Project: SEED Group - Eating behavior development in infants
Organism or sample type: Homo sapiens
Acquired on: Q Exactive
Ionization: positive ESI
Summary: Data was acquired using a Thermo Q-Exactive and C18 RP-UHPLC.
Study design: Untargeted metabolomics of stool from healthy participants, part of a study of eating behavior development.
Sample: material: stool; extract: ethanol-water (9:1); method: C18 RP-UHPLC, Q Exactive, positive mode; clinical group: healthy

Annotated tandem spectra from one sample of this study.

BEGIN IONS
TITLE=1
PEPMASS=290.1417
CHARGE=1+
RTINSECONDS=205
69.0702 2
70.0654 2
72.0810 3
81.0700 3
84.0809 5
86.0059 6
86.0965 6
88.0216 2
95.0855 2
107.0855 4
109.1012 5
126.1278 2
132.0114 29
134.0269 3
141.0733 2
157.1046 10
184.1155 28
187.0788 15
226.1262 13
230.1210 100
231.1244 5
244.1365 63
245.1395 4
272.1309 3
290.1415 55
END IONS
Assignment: C13H24NO4S+; most likely C13H23NO4S as [M+H]+. No structure assigned. Estimated probability 0.71.
Peak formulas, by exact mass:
- m/z 290.1415 C13H24NO4S+ precursor
- m/z 244.1365 C12H22NO2S+ (CH2O2 lost)
- m/z 230.1210 C11H20NO2S+ (C2H4O2 lost)
- m/z 226.1262 C12H20NOS+ (CH2O2 + H2O lost)
- m/z 187.0788 C9H15O2S+ (C4H9NO2 lost)
- m/z 184.1155 C10H18NS+ (C3H6O4 lost)
- m/z 157.1046 C9H17S+ (C4H7NO4 lost)
- m/z 132.0114 C4H6NO2S+ (C9H18O2 lost)
- m/z 109.1012 C8H13+ (C5H11NO4S lost)
- m/z 86.0965 C5H12N+
- m/z 86.0059 C3H4NS+
- m/z 84.0809 C5H10N+

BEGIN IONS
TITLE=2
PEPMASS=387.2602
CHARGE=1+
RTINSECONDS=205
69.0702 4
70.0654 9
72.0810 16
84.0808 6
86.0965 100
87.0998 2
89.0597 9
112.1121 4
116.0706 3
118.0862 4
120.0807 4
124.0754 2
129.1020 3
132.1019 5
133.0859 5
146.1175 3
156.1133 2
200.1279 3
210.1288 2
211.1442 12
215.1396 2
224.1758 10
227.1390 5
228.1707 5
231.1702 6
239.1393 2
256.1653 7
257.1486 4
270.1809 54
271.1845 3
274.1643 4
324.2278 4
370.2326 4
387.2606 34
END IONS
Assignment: C18H35N4O5+; most likely C18H34N4O5 as [M+H]+. No structure assigned. Likely class: Carboxylic acids and derivatives. Estimated probability 0.97.
Peak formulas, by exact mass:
- m/z 387.2606 C18H35N4O5+ precursor
- m/z 274.1643 C13H24NO5+ (C5H11N3 lost)
- m/z 270.1809 C13H24N3O3+ (C5H11NO2 lost)
- m/z 256.1653 C12H22N3O3+ (C6H13NO2 lost)
- m/z 231.1702 C11H23N2O3+ (C7H12N2O2 lost)
- m/z 228.1707 C11H22N3O2+ (C7H13NO3 lost)
- m/z 227.1390 C11H19N2O3+ (C7H16N2O2 lost)
- m/z 224.1758 C12H22N3O+ (C6H13NO4 lost)
- m/z 211.1442 C11H19N2O2+ (C7H16N2O3 lost)
- m/z 132.1019 C6H14NO2+
- m/z 118.0862 C5H12NO2+
- m/z 86.0965 C5H12N+
- m/z 84.0808 C5H10N+
- m/z 72.0810 C4H10N+
- m/z 70.0654 C4H8N+

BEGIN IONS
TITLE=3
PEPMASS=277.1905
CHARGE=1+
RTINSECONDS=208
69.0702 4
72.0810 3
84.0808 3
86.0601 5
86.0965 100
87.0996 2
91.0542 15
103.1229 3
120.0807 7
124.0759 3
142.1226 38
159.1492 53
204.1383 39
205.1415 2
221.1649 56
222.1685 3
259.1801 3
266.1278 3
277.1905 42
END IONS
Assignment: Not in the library, but it fragments like a known compound (CCC(=O)NCCCCCNC(C)=O) offset by +76.0313 = +C6H4. So [M+H]+ of C16H24N2O2. Treat the relationship as a lead only.
Peak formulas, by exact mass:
- m/z 277.1905 C16H25N2O2+ precursor
- m/z 259.1801 C16H23N2O+ (H2O lost)
- m/z 221.1649 C13H21N2O+ (C3H4O lost)
- m/z 204.1383 C13H18NO+ (C3H7NO lost)
- m/z 159.1492 C8H19N2O+ (C8H6O lost)
- m/z 142.1226 C8H16NO+ (C8H9NO lost)
- m/z 124.0759 C7H10NO+ (C9H15NO lost)
- m/z 103.1229 C5H15N2+ (C11H10O2 lost)
- m/z 86.0965 C5H12N+ (C11H13NO2 lost)
- m/z 86.0601 C4H8NO+ (C12H17NO lost)
- m/z 84.0808 C5H10N+ (C11H15NO2 lost)
- m/z 72.0810 C4H10N+
- m/z 69.0702 C5H9+

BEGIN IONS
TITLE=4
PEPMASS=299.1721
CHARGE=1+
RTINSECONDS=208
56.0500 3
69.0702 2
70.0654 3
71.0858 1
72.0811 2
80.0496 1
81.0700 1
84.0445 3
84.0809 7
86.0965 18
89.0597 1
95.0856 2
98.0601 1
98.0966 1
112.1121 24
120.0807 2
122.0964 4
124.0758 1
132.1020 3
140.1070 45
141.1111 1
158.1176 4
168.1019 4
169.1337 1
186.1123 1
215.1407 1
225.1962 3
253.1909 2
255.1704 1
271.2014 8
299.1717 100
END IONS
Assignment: C16H24N2NaO2+; most likely C16H24N2O2 as [M+Na]+. No structure assigned. Likely class: Benzene and substituted derivatives. This ion alone may not settle the call. Estimated probability 0.92.
Peak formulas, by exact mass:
- m/z 299.1717 C16H24N2NaO2+ precursor
- m/z 168.1019 C9H14NO2+ (C7H10NNa lost)
- m/z 158.1176 C8H16NO2+ (C8H8NNa lost)
- m/z 140.1070 C8H14NO+ (C8H10NNaO lost)
- m/z 132.1020 C6H14NO2+ (C10H10NNa lost)
- m/z 122.0964 C8H12N+ (C8H12NNaO2 lost)
- m/z 112.1121 C7H14N+ (C9H10NNaO2 lost)
- m/z 86.0965 C5H12N+
- m/z 84.0809 C5H10N+
- m/z 84.0445 C4H6NO+
- m/z 70.0654 C4H8N+
- m/z 69.0702 C5H9+
- m/z 56.0500 C3H6N+

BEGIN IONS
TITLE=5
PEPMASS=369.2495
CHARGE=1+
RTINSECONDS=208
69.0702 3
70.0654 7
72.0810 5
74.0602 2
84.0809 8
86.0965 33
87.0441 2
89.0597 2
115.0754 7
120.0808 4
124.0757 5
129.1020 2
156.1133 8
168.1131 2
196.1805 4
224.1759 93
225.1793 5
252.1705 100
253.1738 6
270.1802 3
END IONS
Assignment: Composition C18H33N4O4+; not identified further. This ion alone may not settle the call. Estimated probability 0.93.
Peak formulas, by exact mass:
- m/z 252.1705 C13H22N3O2+ (C5H11NO2 lost)
- m/z 224.1759 C12H22N3O+ (C6H11NO3 lost)
- m/z 196.1805 C11H22N3+ (C7H11NO4 lost)
- m/z 156.1133 C7H14N3O+
- m/z 124.0757 C7H10NO+
- m/z 115.0754 C6H11O2+
- m/z 86.0965 C5H12N+
- m/z 84.0809 C5H10N+
- m/z 72.0810 C4H10N+
- m/z 70.0654 C4H8N+

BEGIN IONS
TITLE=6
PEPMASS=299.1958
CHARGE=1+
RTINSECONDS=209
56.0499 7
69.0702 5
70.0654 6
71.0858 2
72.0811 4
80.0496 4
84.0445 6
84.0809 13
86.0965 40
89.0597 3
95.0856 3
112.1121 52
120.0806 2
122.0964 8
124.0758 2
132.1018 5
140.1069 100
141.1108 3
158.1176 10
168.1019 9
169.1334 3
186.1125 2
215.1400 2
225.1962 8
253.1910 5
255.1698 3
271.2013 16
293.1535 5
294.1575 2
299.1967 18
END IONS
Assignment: Composition C15H27N2O4+; not identified further. Estimated probability 0.98.
Peak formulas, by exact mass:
- m/z 299.1967 C15H27N2O4+ precursor
- m/z 271.2013 C14H27N2O3+ (CO lost)
- m/z 253.1910 C14H25N2O2+ (CH2O2 lost)
- m/z 225.1962 C13H25N2O+ (C2H2O3 lost)
- m/z 168.1019 C9H14NO2+ (C6H13NO2 lost)
- m/z 158.1176 C8H16NO2+ (C7H11NO2 lost)
- m/z 140.1069 C8H14NO+ (C7H13NO3 lost)
- m/z 132.1018 C6H14NO2+ (C9H13NO2 lost)
- m/z 122.0964 C8H12N+ (C7H15NO4 lost)
- m/z 112.1121 C7H14N+ (C8H13NO4 lost)
- m/z 86.0965 C5H12N+
- m/z 84.0809 C5H10N+
- m/z 84.0445 C4H6NO+
- m/z 72.0811 C4H10N+
- m/z 70.0654 C4H8N+
- m/z 69.0702 C5H9+
- m/z 56.0499 C3H6N+

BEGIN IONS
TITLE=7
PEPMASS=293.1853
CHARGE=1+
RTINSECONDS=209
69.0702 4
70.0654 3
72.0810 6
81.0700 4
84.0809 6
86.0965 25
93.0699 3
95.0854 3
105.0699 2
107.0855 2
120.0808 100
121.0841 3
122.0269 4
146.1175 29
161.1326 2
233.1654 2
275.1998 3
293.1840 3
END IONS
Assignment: C16H25N2O3+; most likely C16H24N2O3 as [M+H]+. No structure assigned. Estimated probability 0.96.
Chance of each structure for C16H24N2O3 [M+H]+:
- COC(=O)C(CC(C)C)NC(=O)C(N)Cc1ccccc1, p=0.20
- something else, p=0.80
Peak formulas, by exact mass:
- m/z 293.1840 C16H25N2O3+ precursor
- m/z 146.1175 C7H16NO2+ (C9H9NO lost)
- m/z 120.0808 C8H10N+ (C8H15NO3 lost)
- m/z 86.0965 C5H12N+
- m/z 84.0809 C5H10N+
- m/z 72.0810 C4H10N+
- m/z 69.0702 C5H9+

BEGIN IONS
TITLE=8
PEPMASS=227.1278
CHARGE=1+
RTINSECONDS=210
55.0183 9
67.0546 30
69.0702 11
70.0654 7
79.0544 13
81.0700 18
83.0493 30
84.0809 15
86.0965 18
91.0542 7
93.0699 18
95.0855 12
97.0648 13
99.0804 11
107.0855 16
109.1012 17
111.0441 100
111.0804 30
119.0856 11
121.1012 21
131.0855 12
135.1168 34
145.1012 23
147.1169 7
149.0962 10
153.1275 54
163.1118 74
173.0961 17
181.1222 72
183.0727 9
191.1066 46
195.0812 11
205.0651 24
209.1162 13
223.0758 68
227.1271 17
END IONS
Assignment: C12H19O4+ fits the precursor and fragments; [M+H]+ of C12H18O4. Structure not assigned.
Peak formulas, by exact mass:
- m/z 227.1271 C12H19O4+ precursor
- m/z 209.1162 C12H17O3+ (H2O lost)
- m/z 191.1066 C12H15O2+ (2 H2O lost)
- m/z 181.1222 C11H17O2+ (CH2O2 lost)
- m/z 173.0961 C12H13O+ (3 H2O lost)
- m/z 163.1118 C11H15O+ (CH2O2 + H2O lost)
- m/z 153.1275 C10H17O+ (C2H2O3 lost)
- m/z 149.0962 C10H13O+ (C2H6O3 lost)
- m/z 147.1169 C11H15+ (CH4O4 lost)
- m/z 145.1012 C11H13+ (CH6O4 lost)
- m/z 135.1168 C10H15+ (C2H4O4 lost)
- m/z 131.0855 C10H11+ (C2H8O4 lost)
- m/z 121.1012 C9H13+ (C3H6O4 lost)
- m/z 119.0856 C9H11+ (C3H8O4 lost)
- m/z 111.0804 C7H11O+ (C5H8O3 lost)
- m/z 111.0441 C6H7O2+ (C6H12O2 lost)
- m/z 109.1012 C8H13+ (C4H6O4 lost)
- m/z 107.0855 C8H11+ (C4H8O4 lost)
- m/z 99.0804 C6H11O+ (C6H8O3 lost)
- m/z 97.0648 C6H9O+ (C6H10O3 lost)
- m/z 95.0855 C7H11+ (C5H8O4 lost)
- m/z 93.0699 C7H9+ (C5H10O4 lost)
- m/z 91.0542 C7H7+ (C5H12O4 lost)
- m/z 83.0493 C5H7O+ (C7H12O3 lost)
- m/z 81.0700 C6H9+ (C6H10O4 lost)
- m/z 79.0544 C6H7+ (C6H12O4 lost)
- m/z 69.0702 C5H9+ (C7H10O4 lost)
- m/z 67.0546 C5H7+ (C7H12O4 lost)
- m/z 55.0183 C3H3O+ (C9H16O3 lost)

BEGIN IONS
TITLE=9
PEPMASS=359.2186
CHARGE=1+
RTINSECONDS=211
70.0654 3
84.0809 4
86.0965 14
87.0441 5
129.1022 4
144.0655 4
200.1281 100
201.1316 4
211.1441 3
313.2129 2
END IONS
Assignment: C17H31N2O6+; most likely C17H30N2O6 as [M+H]+. No structure assigned. Estimated probability 0.96.
Peak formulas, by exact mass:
- m/z 200.1281 C10H18NO3+ (C7H13NO3 lost)
- m/z 144.0655 C6H10NO3+
- m/z 87.0441 C4H7O2+
- m/z 86.0965 C5H12N+

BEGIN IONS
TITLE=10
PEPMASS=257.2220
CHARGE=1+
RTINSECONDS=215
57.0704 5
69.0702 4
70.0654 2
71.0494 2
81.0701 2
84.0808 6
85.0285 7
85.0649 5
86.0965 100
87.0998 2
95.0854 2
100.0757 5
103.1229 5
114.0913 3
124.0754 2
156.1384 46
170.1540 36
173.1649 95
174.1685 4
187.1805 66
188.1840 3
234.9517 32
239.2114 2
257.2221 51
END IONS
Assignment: C14H29N2O2+; most likely C14H28N2O2 as [M+H]+. No structure assigned. Estimated probability 0.98.
Chance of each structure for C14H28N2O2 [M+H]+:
- CCCCC(=O)NCCCCCNC(=O)CCC (in silico), p=0.14
- something else, p=0.86
Peak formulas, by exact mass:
- m/z 257.2221 C14H29N2O2+ precursor
- m/z 187.1805 C10H23N2O+ (C4H6O lost)
- m/z 173.1649 C9H21N2O+ (C5H8O lost)
- m/z 170.1540 C10H20NO+ (C4H9NO lost)
- m/z 156.1384 C9H18NO+ (C5H11NO lost)
- m/z 103.1229 C5H15N2+ (C9H14O2 lost)
- m/z 100.0757 C5H10NO+ (C9H19NO lost)
- m/z 86.0965 C5H12N+ (C9H17NO2 lost)
- m/z 85.0649 C5H9O+ (C9H20N2O lost)
- m/z 85.0285 C4H5O2+ (C10H24N2 lost)
- m/z 84.0808 C5H10N+ (C9H19NO2 lost)
- m/z 57.0704 C4H9+

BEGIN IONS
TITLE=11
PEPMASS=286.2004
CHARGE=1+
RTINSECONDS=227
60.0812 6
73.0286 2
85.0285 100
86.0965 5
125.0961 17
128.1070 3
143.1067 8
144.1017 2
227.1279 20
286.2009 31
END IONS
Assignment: Composition C15H28NO4+; not identified further. Estimated probability 1.00.
Peak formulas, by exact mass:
- m/z 286.2009 C15H28NO4+ precursor
- m/z 227.1279 C12H19O4+ (C3H9N lost)
- m/z 143.1067 C8H15O2+ (C7H13NO2 lost)
- m/z 125.0961 C8H13O+ (C7H15NO3 lost)
- m/z 86.0965 C5H12N+
- m/z 85.0285 C4H5O2+
- m/z 60.0812 C3H10N+

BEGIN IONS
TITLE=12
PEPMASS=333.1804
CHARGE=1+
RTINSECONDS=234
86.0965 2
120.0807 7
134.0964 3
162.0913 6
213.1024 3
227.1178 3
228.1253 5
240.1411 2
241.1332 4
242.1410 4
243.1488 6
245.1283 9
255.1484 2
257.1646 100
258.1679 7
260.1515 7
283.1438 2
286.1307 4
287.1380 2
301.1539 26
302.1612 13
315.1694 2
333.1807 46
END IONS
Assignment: C18H25N2O4+; most likely C18H24N2O4 as [M+H]+. No structure assigned. Estimated probability 0.98.
Peak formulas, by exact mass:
- m/z 333.1807 C18H25N2O4+ precursor
- m/z 302.1612 C17H22N2O3+•
- m/z 301.1539 C17H21N2O3+ (CH4O lost)
- m/z 257.1646 C16H21N2O+ (C2H4O3 lost)
- m/z 245.1283 C14H17N2O2+ (C4H8O2 lost)
- m/z 243.1488 C15H19N2O+ (C3H6O3 lost)
- m/z 162.0913 C10H12NO+ (C8H13NO3 lost)
- m/z 120.0807 C8H10N+
